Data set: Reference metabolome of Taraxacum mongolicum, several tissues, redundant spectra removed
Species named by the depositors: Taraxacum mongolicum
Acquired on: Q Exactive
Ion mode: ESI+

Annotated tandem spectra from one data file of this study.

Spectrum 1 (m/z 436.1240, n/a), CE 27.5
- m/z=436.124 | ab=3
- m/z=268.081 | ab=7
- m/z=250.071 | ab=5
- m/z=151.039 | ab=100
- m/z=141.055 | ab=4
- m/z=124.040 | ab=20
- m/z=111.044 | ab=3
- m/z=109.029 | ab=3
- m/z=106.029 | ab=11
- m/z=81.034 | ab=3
Ion C20H22NO10+, likely [M+H]+ of C20H21NO10; structure open. (p = 0.97)

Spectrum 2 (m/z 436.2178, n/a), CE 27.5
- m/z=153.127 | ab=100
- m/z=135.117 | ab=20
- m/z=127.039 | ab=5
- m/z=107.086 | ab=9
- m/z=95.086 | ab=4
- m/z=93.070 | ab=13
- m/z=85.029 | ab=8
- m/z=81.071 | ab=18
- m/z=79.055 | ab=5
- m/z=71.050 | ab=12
Ion C19H34NO10+, likely [M+NH4]+ of C19H30O10; structure open. (p = 0.99)

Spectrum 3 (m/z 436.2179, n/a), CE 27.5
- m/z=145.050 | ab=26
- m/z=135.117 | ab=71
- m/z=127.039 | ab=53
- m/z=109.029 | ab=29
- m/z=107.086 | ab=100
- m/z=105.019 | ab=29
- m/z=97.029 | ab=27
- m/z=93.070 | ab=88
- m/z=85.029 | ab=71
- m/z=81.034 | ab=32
Ion formula C19H34NO10+; adduct and structure open. (p = 1.00)

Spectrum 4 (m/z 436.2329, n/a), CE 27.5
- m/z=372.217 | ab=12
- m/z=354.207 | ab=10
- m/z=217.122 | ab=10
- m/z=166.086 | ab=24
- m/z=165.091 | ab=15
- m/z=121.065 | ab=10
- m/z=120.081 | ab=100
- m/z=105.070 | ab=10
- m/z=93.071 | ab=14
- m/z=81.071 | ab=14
Ion C23H34NO7+, likely [M+H]+ of C23H33NO7; structure open. Likely class: Carboxylic acids and derivatives. (p = 0.91)

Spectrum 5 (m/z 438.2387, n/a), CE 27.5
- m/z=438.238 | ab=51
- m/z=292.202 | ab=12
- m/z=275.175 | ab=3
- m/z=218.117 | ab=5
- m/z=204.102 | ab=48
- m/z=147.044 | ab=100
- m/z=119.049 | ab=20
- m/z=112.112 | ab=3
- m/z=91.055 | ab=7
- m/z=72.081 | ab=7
[M+H]+ of C25H31N3O4. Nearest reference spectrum Dicoumaroyl Spermidine, O=C(C=Cc1ccc(O)cc1)NCCCCNCCCNC(=O)C=Cc1ccc(O)cc1; the fit is partial, so an isomer is as likely. Class: Benzenoids / Benzene and substituted derivatives.

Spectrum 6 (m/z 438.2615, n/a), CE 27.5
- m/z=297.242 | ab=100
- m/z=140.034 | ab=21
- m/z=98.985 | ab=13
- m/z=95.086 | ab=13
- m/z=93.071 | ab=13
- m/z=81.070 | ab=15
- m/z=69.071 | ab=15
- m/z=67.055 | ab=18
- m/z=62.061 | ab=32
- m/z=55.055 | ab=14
Lipid: LPE 15:1 (C20H40NO7P, [M+H]+).

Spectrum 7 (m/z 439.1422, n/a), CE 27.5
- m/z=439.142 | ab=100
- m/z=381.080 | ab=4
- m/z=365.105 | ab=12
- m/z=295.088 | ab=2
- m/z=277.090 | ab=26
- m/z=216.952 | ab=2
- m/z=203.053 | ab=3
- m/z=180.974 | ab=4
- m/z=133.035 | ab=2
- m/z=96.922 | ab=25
Ion C15H28NaO13+, likely [M+Na]+ of C15H28O13; structure open. (p = 0.90)

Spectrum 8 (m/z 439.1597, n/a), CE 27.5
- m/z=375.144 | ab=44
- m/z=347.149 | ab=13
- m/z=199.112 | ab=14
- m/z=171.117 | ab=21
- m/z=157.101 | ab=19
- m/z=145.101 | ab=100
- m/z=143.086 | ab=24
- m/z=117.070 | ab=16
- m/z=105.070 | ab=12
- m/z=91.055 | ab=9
Ion formula C21H27O10+; adduct and structure open. (p = 0.99)

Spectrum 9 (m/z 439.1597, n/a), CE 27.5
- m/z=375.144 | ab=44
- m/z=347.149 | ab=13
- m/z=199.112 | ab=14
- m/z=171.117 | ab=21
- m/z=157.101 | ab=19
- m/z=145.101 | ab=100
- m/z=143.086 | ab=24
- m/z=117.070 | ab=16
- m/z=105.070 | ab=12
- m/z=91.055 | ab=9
Ion formula C21H27O10+; adduct and structure open. (p = 0.99)

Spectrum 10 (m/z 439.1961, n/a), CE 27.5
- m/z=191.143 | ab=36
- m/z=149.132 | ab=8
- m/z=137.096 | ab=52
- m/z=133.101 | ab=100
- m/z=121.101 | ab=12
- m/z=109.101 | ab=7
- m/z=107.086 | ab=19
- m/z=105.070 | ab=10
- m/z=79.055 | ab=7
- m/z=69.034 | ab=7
Ion formula C22H31O9+; adduct and structure open. (p = 0.94)

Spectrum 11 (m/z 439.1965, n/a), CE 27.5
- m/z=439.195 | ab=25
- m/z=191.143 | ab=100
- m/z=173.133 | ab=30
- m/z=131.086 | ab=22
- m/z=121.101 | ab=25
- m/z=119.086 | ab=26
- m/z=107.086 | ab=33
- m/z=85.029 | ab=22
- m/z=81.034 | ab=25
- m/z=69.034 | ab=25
Ion formula C22H31O9+; adduct and structure open. (p = 0.98)

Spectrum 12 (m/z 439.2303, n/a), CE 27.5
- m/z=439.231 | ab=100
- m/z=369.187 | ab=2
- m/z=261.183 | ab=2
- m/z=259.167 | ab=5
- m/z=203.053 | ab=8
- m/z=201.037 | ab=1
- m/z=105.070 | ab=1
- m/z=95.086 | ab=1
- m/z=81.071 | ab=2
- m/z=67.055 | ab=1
Ion C21H36NaO8+, likely [M+Na]+ of C21H36O8; structure open. (p = 0.99)

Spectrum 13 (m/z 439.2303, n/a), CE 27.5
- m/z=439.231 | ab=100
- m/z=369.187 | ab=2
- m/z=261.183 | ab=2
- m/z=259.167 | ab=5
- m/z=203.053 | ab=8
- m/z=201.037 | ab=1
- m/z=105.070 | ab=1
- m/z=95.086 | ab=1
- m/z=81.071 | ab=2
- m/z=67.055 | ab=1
Ion C21H36NaO8+, likely [M+Na]+ of C21H36O8; structure open. (p = 0.99)

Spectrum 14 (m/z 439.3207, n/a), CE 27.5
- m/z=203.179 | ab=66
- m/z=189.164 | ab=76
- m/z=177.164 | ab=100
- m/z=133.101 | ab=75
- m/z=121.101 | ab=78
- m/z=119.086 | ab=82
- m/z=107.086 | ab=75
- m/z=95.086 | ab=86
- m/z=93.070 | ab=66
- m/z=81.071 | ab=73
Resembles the [M+H-H2O]+ spectrum of enoxolone (CC1(C(=O)O)CCC2(C)CCC3(C)C(=CC(=O)C4C5(C)CCC(O)C(C)(C)C5CCC43C)C2C1, m/z 453.3363); the precursor differs by -CH2. Ion formula C29H43O3+. The formula is firmer than the structure.

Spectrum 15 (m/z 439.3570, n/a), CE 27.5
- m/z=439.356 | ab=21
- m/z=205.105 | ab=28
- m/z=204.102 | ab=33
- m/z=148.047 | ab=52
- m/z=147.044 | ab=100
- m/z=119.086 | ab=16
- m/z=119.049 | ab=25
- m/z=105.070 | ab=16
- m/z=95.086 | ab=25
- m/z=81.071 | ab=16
Ion formula C30H47O2+; adduct and structure open. (p = 0.98)

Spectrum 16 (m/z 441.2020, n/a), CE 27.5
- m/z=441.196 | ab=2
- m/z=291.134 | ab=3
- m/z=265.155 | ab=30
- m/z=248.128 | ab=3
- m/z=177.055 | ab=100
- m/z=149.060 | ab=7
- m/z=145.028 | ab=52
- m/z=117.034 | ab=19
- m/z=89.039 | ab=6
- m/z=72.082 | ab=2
C24H28N2O6, [M+H]+: Diferuloyl putrescine or an isomer (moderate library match). C(=CC(=O)NCCCCNC(=O)C=Cc1ccc(O)c(OC)c1)c1ccc(O)c(OC)c1. Compound class: Benzenoids > Phenols.

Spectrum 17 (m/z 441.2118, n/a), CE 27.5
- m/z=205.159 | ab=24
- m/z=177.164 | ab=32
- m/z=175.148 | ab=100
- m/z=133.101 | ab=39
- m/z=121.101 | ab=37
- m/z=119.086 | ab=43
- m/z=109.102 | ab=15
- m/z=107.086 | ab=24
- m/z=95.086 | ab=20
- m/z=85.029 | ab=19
Ion formula C22H33O9+; adduct and structure open. (p = 0.97)

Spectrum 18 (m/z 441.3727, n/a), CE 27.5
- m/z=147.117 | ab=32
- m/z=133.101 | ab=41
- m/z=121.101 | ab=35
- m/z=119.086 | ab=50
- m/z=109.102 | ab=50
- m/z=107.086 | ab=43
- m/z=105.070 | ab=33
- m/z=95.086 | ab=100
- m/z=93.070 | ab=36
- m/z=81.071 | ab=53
Ion C30H49O2+, likely [M+H]+ of C30H48O2; structure open. Likely class: Prenol lipids. (p = 0.83).
Structure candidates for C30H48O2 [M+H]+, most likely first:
  allobetulone, CC1(C)CCC23CCC4(C)C(CCC5C6(C)CCC(=O)C(C)(C)C6CCC54C)C2C1OC3, p=0.08
  Canophyllal, CC1C(=O)CCC2C1(C)CCC1C2(C)CCC2(C)C3CC(C)(C)CCC3(C=O)CCC12C, p=0.06
  not listed, p=0.86

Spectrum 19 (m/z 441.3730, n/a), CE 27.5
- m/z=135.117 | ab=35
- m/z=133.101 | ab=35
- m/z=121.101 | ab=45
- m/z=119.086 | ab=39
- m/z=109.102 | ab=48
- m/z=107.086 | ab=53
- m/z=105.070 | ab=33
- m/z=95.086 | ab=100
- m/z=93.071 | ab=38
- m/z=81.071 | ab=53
Ion C30H49O2+, likely [M+H]+ of C30H48O2; structure open. Likely class: Prenol lipids. (p = 0.83).
Structure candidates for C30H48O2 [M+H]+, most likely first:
  allobetulone, CC1(C)CCC23CCC4(C)C(CCC5C6(C)CCC(=O)C(C)(C)C6CCC54C)C2C1OC3, p=0.08
  Canophyllal, CC1C(=O)CCC2C1(C)CCC1C2(C)CCC2(C)C3CC(C)(C)CCC3(C=O)CCC12C, p=0.06
  not listed, p=0.86

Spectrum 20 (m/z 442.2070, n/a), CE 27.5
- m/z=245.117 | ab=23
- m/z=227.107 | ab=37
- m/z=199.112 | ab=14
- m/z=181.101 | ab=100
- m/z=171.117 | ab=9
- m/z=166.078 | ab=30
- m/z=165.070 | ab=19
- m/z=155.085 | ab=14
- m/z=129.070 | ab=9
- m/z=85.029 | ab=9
Ion C21H32NO9+, likely [M+NH4]+ of C21H28O9; structure open. (p = 0.94).
Structure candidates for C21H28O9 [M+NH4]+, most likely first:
  C=C1CC(OC2OC(CO)C(O)C(O)C2O)C2C(=C)C(=O)OC2C2C(=C)C(O)CC12, p=0.23
  8-Epicrepiside E, C=C1CC(O)C2C(=C)C(=O)OC2C2C(=C)C(OC3OC(CO)C(O)C(O)C3O)CC12, p=0.19
  C=C1C(=O)OC2C3C(COC4OC(CO)C(O)C(O)C4O)=CCC3=C(C)CC(O)C12, p=0.04
  not listed, p=0.54

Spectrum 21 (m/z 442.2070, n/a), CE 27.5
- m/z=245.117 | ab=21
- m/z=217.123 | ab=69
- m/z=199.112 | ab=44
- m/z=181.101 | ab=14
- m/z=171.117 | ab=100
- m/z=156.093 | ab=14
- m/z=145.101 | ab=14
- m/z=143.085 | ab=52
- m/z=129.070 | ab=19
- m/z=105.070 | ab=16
Ion C21H32NO9+, likely [M+NH4]+ of C21H28O9; structure open. Likely class: Prenol lipids. (p = 0.98)

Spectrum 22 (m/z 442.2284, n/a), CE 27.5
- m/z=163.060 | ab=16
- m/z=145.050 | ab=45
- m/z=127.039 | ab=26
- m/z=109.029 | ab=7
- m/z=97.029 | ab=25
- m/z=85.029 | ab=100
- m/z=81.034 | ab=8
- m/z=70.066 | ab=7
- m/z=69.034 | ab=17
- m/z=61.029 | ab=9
Ion C18H36NO11+, likely [M+NH4]+ of C18H32O11; structure open. Likely class: Fatty Acyls. (p = 0.96)

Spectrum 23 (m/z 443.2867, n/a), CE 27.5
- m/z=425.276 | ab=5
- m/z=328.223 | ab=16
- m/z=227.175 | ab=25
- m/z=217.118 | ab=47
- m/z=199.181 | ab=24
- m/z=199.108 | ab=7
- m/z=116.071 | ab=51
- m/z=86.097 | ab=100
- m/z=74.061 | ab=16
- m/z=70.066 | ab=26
Ion C21H39N4O6+, likely [M+H]+ of C21H38N4O6; structure open. (p = 0.98)

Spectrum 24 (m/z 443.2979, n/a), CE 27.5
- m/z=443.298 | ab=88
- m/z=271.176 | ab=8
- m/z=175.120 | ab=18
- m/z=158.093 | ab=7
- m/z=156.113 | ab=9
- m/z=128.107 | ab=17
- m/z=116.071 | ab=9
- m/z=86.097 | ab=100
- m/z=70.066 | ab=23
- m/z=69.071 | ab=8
Ion C20H39N6O5+, likely [M+H]+ of C20H38N6O5; structure open. (p = 0.97).
Structure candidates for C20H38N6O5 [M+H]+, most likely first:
  Leupeptin acid, CC(=O)NC(CC(C)C)C(=O)NC(CC(C)C)C(=O)NC(CCCN=C(N)N)C(=O)O, p=0.30
  not listed, p=0.70

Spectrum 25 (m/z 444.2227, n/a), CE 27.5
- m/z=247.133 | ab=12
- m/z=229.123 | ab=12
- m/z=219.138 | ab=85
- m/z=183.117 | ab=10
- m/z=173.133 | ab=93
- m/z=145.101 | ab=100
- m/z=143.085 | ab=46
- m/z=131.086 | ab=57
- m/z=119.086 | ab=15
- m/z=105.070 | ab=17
Ion formula C21H34NO9+; adduct and structure open. Likely class: Prenol lipids. (p = 0.99)

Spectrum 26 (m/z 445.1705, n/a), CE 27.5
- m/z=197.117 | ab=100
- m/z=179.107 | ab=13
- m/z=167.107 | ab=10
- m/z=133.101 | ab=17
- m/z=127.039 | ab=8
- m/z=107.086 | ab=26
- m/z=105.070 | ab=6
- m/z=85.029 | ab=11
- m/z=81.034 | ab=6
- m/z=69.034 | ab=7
Ion C20H29O11+, likely [M+H]+ of C20H28O11; structure open. (p = 0.99).
Structure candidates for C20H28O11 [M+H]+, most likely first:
  CC1(C)CC(OC2OC(COC(=O)CC(=O)O)C(O)C(O)C2O)CC2(C)OC(=O)C=C12 (in silico), p=0.11
  not listed, p=0.89

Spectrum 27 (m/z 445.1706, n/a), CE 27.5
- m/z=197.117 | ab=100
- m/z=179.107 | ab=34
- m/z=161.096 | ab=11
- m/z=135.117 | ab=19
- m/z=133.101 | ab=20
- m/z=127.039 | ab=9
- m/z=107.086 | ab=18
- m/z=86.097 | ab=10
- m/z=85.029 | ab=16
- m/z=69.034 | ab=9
Level 4: C20H28O11 | [M+H]+.

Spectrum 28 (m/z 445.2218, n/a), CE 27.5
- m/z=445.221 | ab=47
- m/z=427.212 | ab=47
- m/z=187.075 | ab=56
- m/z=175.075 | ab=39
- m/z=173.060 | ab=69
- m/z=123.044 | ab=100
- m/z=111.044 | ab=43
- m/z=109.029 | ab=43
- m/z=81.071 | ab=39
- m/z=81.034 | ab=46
Ion formula C25H33O7+; adduct and structure open. (p = 0.97)

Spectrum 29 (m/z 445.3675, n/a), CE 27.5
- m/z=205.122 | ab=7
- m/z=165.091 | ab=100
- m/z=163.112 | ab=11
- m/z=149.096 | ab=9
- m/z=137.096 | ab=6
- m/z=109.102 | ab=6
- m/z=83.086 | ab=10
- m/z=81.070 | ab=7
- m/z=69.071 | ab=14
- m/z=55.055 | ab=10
Ion formula C29H49O3+; adduct and structure open. Likely class: Prenol lipids. (p = 1.00)

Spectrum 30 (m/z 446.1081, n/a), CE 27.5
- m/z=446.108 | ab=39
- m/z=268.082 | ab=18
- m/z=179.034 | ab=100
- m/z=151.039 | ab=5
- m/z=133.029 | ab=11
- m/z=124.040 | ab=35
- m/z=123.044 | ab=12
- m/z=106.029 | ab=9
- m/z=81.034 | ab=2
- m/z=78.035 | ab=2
Precursor ion composition C21H20NO10+; no structure assigned.

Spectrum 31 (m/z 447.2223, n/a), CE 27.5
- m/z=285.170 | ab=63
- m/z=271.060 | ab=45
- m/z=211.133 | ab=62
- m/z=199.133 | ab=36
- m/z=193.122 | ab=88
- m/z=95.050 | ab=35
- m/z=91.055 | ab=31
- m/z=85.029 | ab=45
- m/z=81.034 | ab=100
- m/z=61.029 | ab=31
Ion formula C21H35O10+; adduct and structure open. (p = 0.99)

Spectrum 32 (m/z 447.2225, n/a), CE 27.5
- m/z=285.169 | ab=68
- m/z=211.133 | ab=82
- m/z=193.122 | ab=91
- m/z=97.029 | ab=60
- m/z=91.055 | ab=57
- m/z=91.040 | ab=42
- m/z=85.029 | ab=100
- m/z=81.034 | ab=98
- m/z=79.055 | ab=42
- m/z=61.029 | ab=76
Ion formula C21H35O10+; adduct and structure open. (p = 0.99)

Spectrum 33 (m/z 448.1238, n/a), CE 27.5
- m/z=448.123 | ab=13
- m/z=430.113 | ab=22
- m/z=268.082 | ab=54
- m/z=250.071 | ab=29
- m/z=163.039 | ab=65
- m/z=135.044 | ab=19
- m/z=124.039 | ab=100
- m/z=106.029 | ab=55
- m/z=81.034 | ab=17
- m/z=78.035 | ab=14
Ion formula C21H22NO10+; adduct and structure open. (p = 1.00)

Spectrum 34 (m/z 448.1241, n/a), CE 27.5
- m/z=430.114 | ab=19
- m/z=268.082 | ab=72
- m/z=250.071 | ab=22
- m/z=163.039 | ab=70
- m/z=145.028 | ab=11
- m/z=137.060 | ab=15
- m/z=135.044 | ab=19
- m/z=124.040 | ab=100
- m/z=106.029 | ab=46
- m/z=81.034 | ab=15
Ion formula C21H22NO10+; adduct and structure open. (p = 1.00)

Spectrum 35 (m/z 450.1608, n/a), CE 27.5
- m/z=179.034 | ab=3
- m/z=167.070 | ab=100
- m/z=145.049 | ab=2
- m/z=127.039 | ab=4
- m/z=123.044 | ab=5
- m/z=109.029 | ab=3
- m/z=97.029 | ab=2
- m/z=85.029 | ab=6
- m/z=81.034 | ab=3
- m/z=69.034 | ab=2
Ion C18H28NO12+, likely [M+NH4]+ of C18H24O12; structure open. (p = 0.98)

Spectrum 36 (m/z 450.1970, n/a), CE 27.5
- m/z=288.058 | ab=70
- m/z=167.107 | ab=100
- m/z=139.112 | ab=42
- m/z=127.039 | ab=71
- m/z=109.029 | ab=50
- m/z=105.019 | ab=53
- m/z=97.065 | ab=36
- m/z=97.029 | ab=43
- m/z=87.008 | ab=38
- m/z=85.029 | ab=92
Ion C19H32NO11+, likely [M+NH4]+ of C19H28O11; structure open. (p = 0.99)

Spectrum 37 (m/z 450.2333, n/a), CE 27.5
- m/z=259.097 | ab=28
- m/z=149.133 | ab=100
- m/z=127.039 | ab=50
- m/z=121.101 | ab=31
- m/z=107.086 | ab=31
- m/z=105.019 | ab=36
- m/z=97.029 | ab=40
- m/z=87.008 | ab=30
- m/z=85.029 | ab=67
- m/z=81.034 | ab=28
Ion C20H36NO10+, likely [M+NH4]+ of C20H32O10; structure open. (p = 0.97)

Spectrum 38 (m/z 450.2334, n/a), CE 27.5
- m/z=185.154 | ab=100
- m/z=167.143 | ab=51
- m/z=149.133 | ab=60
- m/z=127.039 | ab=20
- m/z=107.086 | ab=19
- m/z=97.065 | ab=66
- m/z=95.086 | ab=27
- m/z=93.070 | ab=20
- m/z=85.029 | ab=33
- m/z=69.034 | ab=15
Ion C20H36NO10+, likely [M+NH4]+ of C20H32O10; structure open. (p = 0.97)
